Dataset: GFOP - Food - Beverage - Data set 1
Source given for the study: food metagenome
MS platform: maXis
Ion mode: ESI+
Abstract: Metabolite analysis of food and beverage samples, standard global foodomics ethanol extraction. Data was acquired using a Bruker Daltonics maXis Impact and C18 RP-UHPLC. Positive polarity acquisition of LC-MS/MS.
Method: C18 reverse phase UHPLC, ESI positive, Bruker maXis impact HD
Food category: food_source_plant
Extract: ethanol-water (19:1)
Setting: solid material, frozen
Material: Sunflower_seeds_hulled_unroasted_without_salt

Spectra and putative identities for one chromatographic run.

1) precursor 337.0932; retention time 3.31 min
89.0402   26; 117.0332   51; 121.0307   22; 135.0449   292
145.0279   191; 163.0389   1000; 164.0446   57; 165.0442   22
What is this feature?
Ion C16H17O8+, likely [M+H]+ of C16H16O8; structure open. Likely class: Cinnamic acids and derivatives. Confidence 0.81.
Candidates for C16H16O8 [M+H]+, with the chance of each: Dactylifric acid, O=C(C=Cc1ccc(O)c(O)c1)OC1C=C(C(=O)O)CC(O)C1O: 14%; 3-Caffeoylquinic acid lactone, O=C(C=Cc1ccc(O)c(O)c1)OC1CC2(O)CC(OC2=O)C1O: 9%; 4-o-caffeoylshikimic acid, O=C(C=Cc1ccc(O)c(O)c1)OC1C(O)C=C(C(=O)O)CC1O: 7%; O=C(C=Cc1ccc(O)c(O)c1)OC12CC(O)C(O)C(C1)OC2=O: 5%; something else: 65%
Annotated peaks: 145.0279 = C9H5O2+; 135.0449 = C8H7O2+; 117.0332 = C8H5O+

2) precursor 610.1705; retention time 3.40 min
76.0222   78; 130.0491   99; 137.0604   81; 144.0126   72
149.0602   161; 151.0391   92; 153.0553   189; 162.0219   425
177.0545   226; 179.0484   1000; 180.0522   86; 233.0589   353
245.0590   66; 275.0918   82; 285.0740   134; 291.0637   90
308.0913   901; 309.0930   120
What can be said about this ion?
The ion is C26H32N3O12S+. Likely class: Carboxylic acids and derivatives. Confidence 0.98.
Annotated peaks: 285.0740 = C20H13S+; 245.0590 = C9H13N2O4S+; 179.0484 = C5H11N2O3S+; 177.0545 = C10H9O3+; 162.0219 = C5H8NO3S+; 153.0553 = C8H9O3+; 151.0391 = C8H7O3+; 149.0602 = C9H9O2+; 144.0126 = C5H6NO2S+; 137.0604 = C8H9O2+; 130.0491 = C5H8NO3+; 76.0222 = C2H6NS+

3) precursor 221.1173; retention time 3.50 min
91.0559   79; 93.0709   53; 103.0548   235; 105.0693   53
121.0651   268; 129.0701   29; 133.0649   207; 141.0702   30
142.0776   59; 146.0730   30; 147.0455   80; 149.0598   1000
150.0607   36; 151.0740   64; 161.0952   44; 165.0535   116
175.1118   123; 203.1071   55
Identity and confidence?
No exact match. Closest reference: 1-[3-hydroxy-2-(2-hydroxypropan-2-yl)-2,3-dihydro-1-benzofuran-5-yl]ethanone, CC(=O)c1ccc2c(c1)C(O)C(C(C)(C)O)O2 ([M+H]+ 237.1121), shifted by -15.9949 (-O). That gives C13H16O3 ([M+H]+). Treat the relationship as a lead only.
Annotated peaks: 203.1071 = C13H15O2+; 175.1118 = C12H15O+; 149.0598 = C9H9O2+; 133.0649 = C9H9O+; 121.0651 = C8H9O+; 105.0693 = C8H9+; 103.0548 = C8H7+

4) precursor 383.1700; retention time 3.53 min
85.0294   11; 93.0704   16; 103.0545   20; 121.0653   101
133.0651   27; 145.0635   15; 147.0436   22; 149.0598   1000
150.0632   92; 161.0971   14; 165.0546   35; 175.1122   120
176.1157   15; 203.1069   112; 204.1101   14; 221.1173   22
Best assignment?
The ion is C19H27O8+. Confidence 0.96.
Annotated peaks: 203.1069 = C13H15O2+; 175.1122 = C12H15O+; 149.0598 = C9H9O2+; 121.0653 = C8H9O+

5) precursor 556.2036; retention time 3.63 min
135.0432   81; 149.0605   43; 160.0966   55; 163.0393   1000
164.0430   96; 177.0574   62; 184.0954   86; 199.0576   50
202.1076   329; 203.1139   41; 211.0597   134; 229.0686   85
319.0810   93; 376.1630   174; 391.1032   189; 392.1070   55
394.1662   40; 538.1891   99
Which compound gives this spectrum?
Ion C25H34NO13+, likely [M+H]+ of C25H33NO13; structure open. Likely class: Organooxygen compounds. Confidence 0.98.
Annotated peaks: 394.1662 = C23H24NO5+; 391.1032 = C19H19O9+; 319.0810 = C16H15O7+; 211.0597 = C10H11O5+; 202.1076 = C9H16NO4+; 160.0966 = C7H14NO3+; 149.0605 = C9H9O2+

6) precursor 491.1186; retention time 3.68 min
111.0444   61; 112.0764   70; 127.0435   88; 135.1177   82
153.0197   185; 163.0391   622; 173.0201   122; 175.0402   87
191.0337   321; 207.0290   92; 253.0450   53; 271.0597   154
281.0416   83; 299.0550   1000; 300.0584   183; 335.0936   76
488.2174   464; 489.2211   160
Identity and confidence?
The ion is C23H23O12+. Confidence 0.97.
Annotated peaks: 299.0550 = C16H11O6+; 271.0597 = C15H11O5+; 207.0290 = C10H7O5+; 191.0337 = C10H7O4+; 175.0402 = C10H7O3+; 135.1177 = C10H15+; 111.0444 = C6H7O2+

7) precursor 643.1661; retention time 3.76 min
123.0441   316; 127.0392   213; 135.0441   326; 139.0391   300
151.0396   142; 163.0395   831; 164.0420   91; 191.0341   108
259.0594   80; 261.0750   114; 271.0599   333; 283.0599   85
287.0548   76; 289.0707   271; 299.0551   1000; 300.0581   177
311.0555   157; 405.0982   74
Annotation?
Ion C31H31O15+, likely [M+H]+ of C31H30O15; structure open. Confidence 0.93.
Annotated peaks: 405.0982 = C23H17O7+; 311.0555 = C17H11O6+; 299.0551 = C16H11O6+; 289.0707 = C15H13O6+; 287.0548 = C15H11O6+; 283.0599 = C16H11O5+; 271.0599 = C15H11O5+; 191.0341 = C10H7O4+; 151.0396 = C8H7O3+; 139.0391 = C7H7O3+; 135.0441 = C8H7O2+; 127.0392 = C6H7O3+; 123.0441 = C7H7O2+

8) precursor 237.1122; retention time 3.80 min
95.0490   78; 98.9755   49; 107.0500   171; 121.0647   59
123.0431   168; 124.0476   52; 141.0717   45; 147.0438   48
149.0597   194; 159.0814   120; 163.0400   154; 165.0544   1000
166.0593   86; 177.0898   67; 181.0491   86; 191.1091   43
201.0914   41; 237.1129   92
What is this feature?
[M+H]+, C13H16O4, CC(=O)c1ccc2c(c1)C(O)C(C(C)(C)O)O2, 1-[3-hydroxy-2-(2-hydroxypropan-2-yl)-2,3-dihydro-1-benzofuran-5-yl]ethanone [level 2]. (Benzenoids > Benzene and substituted derivatives).
Annotated peaks: 237.1129 = precursor; 201.0914 = C13H13O2+; 181.0491 = C9H9O4+; 165.0544 = C9H9O3+; 159.0814 = C11H11O+; 149.0597 = C9H9O2+; 121.0647 = C8H9O+; 107.0500 = C7H7O+; 95.0490 = C6H7O+

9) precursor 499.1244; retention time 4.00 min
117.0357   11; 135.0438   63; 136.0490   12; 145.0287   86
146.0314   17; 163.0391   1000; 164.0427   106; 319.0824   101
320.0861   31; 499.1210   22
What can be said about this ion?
Putatively Isochlorogenic acid A (C25H24O12, [M+H-H2O]+): O=C(C=Cc1ccc(O)c(O)c1)OC1CC(O)(C(=O)O)CC(OC(=O)C=Cc2ccc(O)c(O)c2)C1O The isomer Cynarin (O=C(C=Cc1ccc(O)c(O)c1)OC1CC(OC(=O)C=Cc2ccc(O)c(O)c2)(C(=O)O)CC(O)C1O) fits about as well.
Annotated peaks: 499.1210 = precursor; 319.0824 = C16H15O7+; 145.0287 = C9H5O2+; 135.0438 = C8H7O2+

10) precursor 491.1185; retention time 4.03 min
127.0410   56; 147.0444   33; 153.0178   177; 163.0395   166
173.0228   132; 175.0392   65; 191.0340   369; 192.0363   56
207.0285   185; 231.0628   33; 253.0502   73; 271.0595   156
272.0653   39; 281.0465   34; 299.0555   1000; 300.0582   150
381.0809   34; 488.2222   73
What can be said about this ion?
The ion is C23H23O12+. Confidence 0.97.
Annotated peaks: 299.0555 = C16H11O6+; 271.0595 = C15H11O5+; 253.0502 = C15H9O4+; 207.0285 = C10H7O5+; 191.0340 = C10H7O4+; 175.0392 = C10H7O3+; 153.0178 = C7H5O4+

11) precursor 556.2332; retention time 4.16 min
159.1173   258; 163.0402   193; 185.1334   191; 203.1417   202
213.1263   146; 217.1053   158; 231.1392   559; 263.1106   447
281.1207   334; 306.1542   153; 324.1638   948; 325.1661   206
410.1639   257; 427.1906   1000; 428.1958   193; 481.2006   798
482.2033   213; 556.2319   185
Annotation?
Ion C25H38N3O9S+, likely [M+H]+ of C25H37N3O9S; structure open. Confidence 0.98.
Candidates for C25H37N3O9S [M+H]+, with the chance of each: CC1=CCCC2(C)OC2C2OC(=O)C(CSCC(NC(=O)CCC(N)C(=O)O)C(=O)NCC(=O)O)C2CC1: 39%; Tomentosin-Glutathione, CC(=O)CCC1=CCC2C(CC1C)OC(=O)C2CSCC(NC(=O)CCC(N)C(=O)O)C(=O)NCC(=O)O: 15%; Eupatolide-Glutathione, CC1=CC2OC(=O)C(CSCC(NC(=O)CCC(N)C(=O)O)C(=O)NCC(=O)O)C2C(O)CC(C)=CCC1: 5%; CC1=CCCC2(C)OC2C2OC(=O)C(CSCC(NC(=O)CCC(N)C(=O)O)C(=O)N(C)C(=O)O)C2CC1: 3%; something else: 38%
Annotated peaks: 556.2319 = precursor; 481.2006 = C23H33N2O7S+; 427.1906 = C20H31N2O6S+; 410.1639 = C20H28NO6S+; 324.1638 = C17H26NO3S+; 306.1542 = C13H24NO7+; 281.1207 = C15H21O3S+; 263.1106 = C15H19O2S+; 231.1392 = C15H19O2+; 217.1053 = C14H17S+; 213.1263 = C13H15N3+•; 203.1417 = C12H17N3+•; 185.1334 = C14H17+; 159.1173 = C12H15+
